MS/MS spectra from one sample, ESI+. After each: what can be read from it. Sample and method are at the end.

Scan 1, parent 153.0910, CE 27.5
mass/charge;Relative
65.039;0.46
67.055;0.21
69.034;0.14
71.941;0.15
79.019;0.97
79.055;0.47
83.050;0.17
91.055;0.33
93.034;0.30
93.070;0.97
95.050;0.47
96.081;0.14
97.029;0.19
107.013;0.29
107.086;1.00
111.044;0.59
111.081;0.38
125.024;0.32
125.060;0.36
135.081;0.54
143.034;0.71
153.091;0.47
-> C9H13O2+; most likely C9H12O2 as [M+H]+. No structure assigned.
Annotated peaks: 153.091: C9H13O2+ (precursor) | 135.081: C9H11O+ loss of H2O | 125.060: C7H9O2+ loss of C2H4 | 111.081: C7H11O+ loss of C2H2O | 111.044: C6H7O2+ loss of C3H6 | 107.086: C8H11+ loss of CH2O2 | 97.029: C5H5O2+ loss of C4H8 | 95.050: C6H7O+ loss of C3H6O | 93.070: C7H9+ loss of C2H4O2 | 93.034: C6H5O+ loss of C3H8O | 91.055: C7H7+ loss of C2H6O2 | 83.050: C5H7O+ loss of C4H6O | 79.055: C6H7+ loss of C3H6O2 | 79.019: C5H3O+ loss of C4H10O | 69.034: C4H5O+ loss of C5H8O | 67.055: C5H7+ loss of C4H6O2 | 65.039: C5H5+ loss of C4H8O2

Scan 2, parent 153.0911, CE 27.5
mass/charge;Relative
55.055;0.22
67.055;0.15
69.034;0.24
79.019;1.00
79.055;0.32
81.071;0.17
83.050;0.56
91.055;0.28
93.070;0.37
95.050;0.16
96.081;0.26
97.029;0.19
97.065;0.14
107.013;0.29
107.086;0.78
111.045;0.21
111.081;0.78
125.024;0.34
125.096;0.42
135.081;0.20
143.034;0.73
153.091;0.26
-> C9H13O2+; most likely C9H12O2 as [M+H]+. No structure assigned.
Annotated peaks: 153.091: C9H13O2+ (precursor) | 135.081: C9H11O+ loss of H2O | 125.096: C8H13O+ loss of CO | 111.081: C7H11O+ loss of C2H2O | 111.045: C6H7O2+ loss of C3H6 | 107.086: C8H11+ loss of CH2O2 | 97.065: C6H9O+ loss of C3H4O | 97.029: C5H5O2+ loss of C4H8 | 95.050: C6H7O+ loss of C3H6O | 93.070: C7H9+ loss of C2H4O2 | 91.055: C7H7+ loss of C2H6O2 | 83.050: C5H7O+ loss of C4H6O | 81.071: C6H9+ loss of C3H4O2 | 79.055: C6H7+ loss of C3H6O2 | 79.019: C5H3O+ loss of C4H10O | 69.034: C4H5O+ loss of C5H8O | 67.055: C5H7+ loss of C4H6O2 | 55.055: C4H7+ loss of C5H6O2

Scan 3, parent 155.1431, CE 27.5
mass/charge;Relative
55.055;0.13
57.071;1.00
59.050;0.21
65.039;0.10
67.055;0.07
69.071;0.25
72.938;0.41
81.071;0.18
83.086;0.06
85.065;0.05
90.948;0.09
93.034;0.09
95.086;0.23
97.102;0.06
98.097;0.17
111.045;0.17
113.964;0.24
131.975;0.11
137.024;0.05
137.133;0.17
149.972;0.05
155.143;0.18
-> C10H19O+; most likely C10H18O as [M+H]+. No structure assigned.
Annotated peaks: 155.143: C10H19O+ (precursor) | 137.133: C10H17+ loss of H2O | 97.102: C7H13+ loss of C3H6O | 95.086: C7H11+ loss of C3H8O | 85.065: C5H9O+ loss of C5H10 | 83.086: C6H11+ loss of C4H8O | 81.071: C6H9+ loss of C4H10O | 69.071: C5H9+ loss of C5H10O | 67.055: C5H7+ loss of C5H12O | 65.039: C5H5+ loss of C5H14O | 59.050: C3H7O+ loss of C7H12 | 57.071: C4H9+ loss of C6H10O | 55.055: C4H7+

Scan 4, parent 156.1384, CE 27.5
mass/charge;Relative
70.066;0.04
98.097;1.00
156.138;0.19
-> C9H18NO+; most likely C9H17NO as [M+H]+. No structure assigned.
Chance of each structure for C9H17NO [M+H]+: 1-[(2S)-1-methylpiperidin-2-yl]propan-2-one, CC(=O)CC1CCCCN1C, p=16% | other, p=84%
Annotated peaks: 156.138: C9H18NO+ (precursor) | 98.097: C6H12N+ loss of C3H6O

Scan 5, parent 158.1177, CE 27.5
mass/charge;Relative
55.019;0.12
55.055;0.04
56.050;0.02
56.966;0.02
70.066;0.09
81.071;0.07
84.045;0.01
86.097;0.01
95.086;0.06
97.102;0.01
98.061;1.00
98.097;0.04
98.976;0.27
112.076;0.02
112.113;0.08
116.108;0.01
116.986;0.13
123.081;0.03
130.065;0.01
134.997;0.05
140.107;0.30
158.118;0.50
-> C8H16NO2+; most likely C8H15NO2 as [M+H]+. No structure assigned.
Chance of each structure for C8H15NO2 [M+H]+: 1-(4-hydroxybutyl)pyrrolidin-2-one, O=C1CCCN1CCCCO, p=43% | other, p=57%
Annotated peaks: 158.118: C8H16NO2+ (precursor) | 140.107: C8H14NO+ loss of H2O | 112.113: C7H14N+ loss of CH2O2 | 98.061: C5H8NO+ loss of C3H8O | 95.086: C7H11+ loss of CH5NO2 | 81.071: C6H9+ loss of C2H7NO2 | 70.066: C4H8N+ loss of C4H8O2 | 55.055: C4H7+ | 55.019: C3H3O+

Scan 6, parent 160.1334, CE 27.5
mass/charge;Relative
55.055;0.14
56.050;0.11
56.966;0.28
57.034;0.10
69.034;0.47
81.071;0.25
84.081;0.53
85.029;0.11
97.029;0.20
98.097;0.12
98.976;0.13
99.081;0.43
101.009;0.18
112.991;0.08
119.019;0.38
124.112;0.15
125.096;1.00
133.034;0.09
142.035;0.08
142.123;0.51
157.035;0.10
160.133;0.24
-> Ion formula C8H18NO2+; adduct and structure open.
Annotated peaks: 160.133: C8H18NO2+ (precursor) | 142.123: C8H16NO+ loss of H2O | 125.096: C8H13O+ loss of H2O + NH3 | 124.112: C8H14N+ loss of 2 H2O | 99.081: C6H11O+ loss of C2H7NO | 98.097: C6H12N+ loss of C2H6O2 | 85.029: C4H5O2+ loss of C4H13N | 84.081: C5H10N+ loss of C3H8O2 | 81.071: C6H9+ loss of C2H9NO2 | 69.034: C4H5O+ loss of C4H13NO | 57.034: C3H5O+ | 56.050: C3H6N+ | 55.055: C4H7+

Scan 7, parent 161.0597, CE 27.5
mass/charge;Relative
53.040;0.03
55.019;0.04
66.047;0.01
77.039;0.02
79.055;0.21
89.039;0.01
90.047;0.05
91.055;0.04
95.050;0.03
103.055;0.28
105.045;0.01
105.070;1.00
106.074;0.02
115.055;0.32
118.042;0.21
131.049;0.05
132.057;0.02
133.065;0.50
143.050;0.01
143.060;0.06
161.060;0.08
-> Ion formula C10H9O2+; adduct and structure open.
Chance of each structure for C10H8O2 [M+H]+: Viburtinal, Cc1cocc2c(C=O)ccc1-2, p=9% | 3-methyl-1-benzofuran-7-carbaldehyde, Cc1coc2c(C=O)cccc12, p=4% | other, p=87%
Annotated peaks: 161.060: C10H9O2+ (precursor) | 133.065: C9H9O+ loss of CO | 131.049: C9H7O+ loss of CH2O | 118.042: C8H6O+• | 115.055: C9H7+ loss of CH2O2 | 105.070: C8H9+ loss of C2O2 | 103.055: C8H7+ loss of C2H2O2 | 91.055: C7H7+ loss of C3H2O2 | 79.055: C6H7+ loss of C4H2O2 | 55.019: C3H3O+

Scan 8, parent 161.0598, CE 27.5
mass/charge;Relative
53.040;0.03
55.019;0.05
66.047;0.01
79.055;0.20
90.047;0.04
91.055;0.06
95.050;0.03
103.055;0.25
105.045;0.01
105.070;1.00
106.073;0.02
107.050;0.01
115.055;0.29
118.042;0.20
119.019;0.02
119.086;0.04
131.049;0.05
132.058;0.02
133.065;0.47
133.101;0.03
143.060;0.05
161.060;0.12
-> Ion formula C10H9O2+; adduct and structure open.
Chance of each structure for C10H8O2 [M+H]+: Viburtinal, Cc1cocc2c(C=O)ccc1-2, p=9% | 3-methyl-1-benzofuran-7-carbaldehyde, Cc1coc2c(C=O)cccc12, p=4% | other, p=87%
Annotated peaks: 161.060: C10H9O2+ (precursor) | 133.065: C9H9O+ loss of CO | 131.049: C9H7O+ loss of CH2O | 118.042: C8H6O+• | 115.055: C9H7+ loss of CH2O2 | 105.070: C8H9+ loss of C2O2 | 103.055: C8H7+ loss of C2H2O2 | 91.055: C7H7+ loss of C3H2O2 | 79.055: C6H7+ loss of C4H2O2 | 55.019: C3H3O+

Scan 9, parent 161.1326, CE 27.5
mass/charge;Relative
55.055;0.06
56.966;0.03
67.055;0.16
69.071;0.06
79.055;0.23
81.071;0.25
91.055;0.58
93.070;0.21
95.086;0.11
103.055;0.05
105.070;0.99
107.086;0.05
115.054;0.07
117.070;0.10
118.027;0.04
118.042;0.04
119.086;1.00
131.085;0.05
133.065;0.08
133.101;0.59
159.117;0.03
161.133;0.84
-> Ion formula C12H17+; adduct and structure open.
Annotated peaks: 161.133: C12H17+ (precursor) | 133.101: C10H13+ loss of C2H4 | 131.085: C10H11+ loss of C2H6 | 119.086: C9H11+ loss of C3H6 | 117.070: C9H9+ loss of C3H8 | 107.086: C8H11+ loss of C4H6 | 105.070: C8H9+ loss of C4H8 | 103.055: C8H7+ loss of C4H10 | 95.086: C7H11+ loss of C5H6 | 93.070: C7H9+ loss of C5H8 | 91.055: C7H7+ loss of C5H10 | 81.071: C6H9+ loss of C6H8 | 79.055: C6H7+ loss of C6H10 | 69.071: C5H9+ loss of C7H8 | 67.055: C5H7+ loss of C7H10 | 55.055: C4H7+

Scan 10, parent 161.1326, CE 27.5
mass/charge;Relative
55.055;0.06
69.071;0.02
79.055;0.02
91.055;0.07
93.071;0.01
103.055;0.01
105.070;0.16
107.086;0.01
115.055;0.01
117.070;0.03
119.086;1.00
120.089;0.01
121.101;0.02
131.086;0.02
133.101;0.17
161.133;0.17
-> Ion formula C12H17+; adduct and structure open.
Annotated peaks: 161.133: C12H17+ (precursor) | 133.101: C10H13+ loss of C2H4 | 119.086: C9H11+ loss of C3H6 | 105.070: C8H9+ loss of C4H8 | 91.055: C7H7+ loss of C5H10 | 55.055: C4H7+

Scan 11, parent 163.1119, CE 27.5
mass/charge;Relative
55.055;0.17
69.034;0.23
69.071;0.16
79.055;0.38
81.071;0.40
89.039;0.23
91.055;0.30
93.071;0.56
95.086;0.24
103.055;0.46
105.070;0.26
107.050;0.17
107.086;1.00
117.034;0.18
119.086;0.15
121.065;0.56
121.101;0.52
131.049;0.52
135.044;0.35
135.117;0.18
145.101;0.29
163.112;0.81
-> Ion formula C11H15O+; adduct and structure open.
Annotated peaks: 163.112: C11H15O+ (precursor) | 145.101: C11H13+ loss of H2O | 135.117: C10H15+ loss of CO | 121.101: C9H13+ loss of C2H2O | 121.065: C8H9O+ loss of C3H6 | 119.086: C9H11+ loss of C2H4O | 107.086: C8H11+ loss of C3H4O | 107.050: C7H7O+ loss of C4H8 | 105.070: C8H9+ loss of C3H6O | 103.055: C8H7+ loss of C3H8O | 95.086: C7H11+ loss of C4H4O | 93.071: C7H9+ loss of C4H6O | 91.055: C7H7+ loss of C4H8O | 89.039: C7H5+ loss of C4H10O | 81.071: C6H9+ loss of C5H6O | 79.055: C6H7+ loss of C5H8O | 69.071: C5H9+ loss of C6H6O | 69.034: C4H5O+ loss of C7H10 | 55.055: C4H7+

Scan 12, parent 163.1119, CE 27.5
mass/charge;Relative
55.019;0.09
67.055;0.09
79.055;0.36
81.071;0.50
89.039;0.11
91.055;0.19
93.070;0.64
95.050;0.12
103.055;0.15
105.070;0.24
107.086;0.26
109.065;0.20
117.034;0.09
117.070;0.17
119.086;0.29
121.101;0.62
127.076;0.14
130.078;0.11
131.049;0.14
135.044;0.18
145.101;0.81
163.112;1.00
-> Ion formula C11H15O+; adduct and structure open.
Annotated peaks: 163.112: C11H15O+ (precursor) | 145.101: C11H13+ loss of H2O | 130.078: C10H10+• | 121.101: C9H13+ loss of C2H2O | 119.086: C9H11+ loss of C2H4O | 117.070: C9H9+ loss of C2H6O | 109.065: C7H9O+ loss of C4H6 | 107.086: C8H11+ loss of C3H4O | 105.070: C8H9+ loss of C3H6O | 103.055: C8H7+ loss of C3H8O | 95.050: C6H7O+ loss of C5H8 | 93.070: C7H9+ loss of C4H6O | 91.055: C7H7+ loss of C4H8O | 89.039: C7H5+ loss of C4H10O | 81.071: C6H9+ loss of C5H6O | 79.055: C6H7+ loss of C5H8O | 67.055: C5H7+ loss of C6H8O | 55.019: C3H3O+

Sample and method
Species named by the depositors: Punica granatum
Instrument: Q Exactive
Study: Reference metabolome of Punica granatum, several tissues, redundant spectra removed
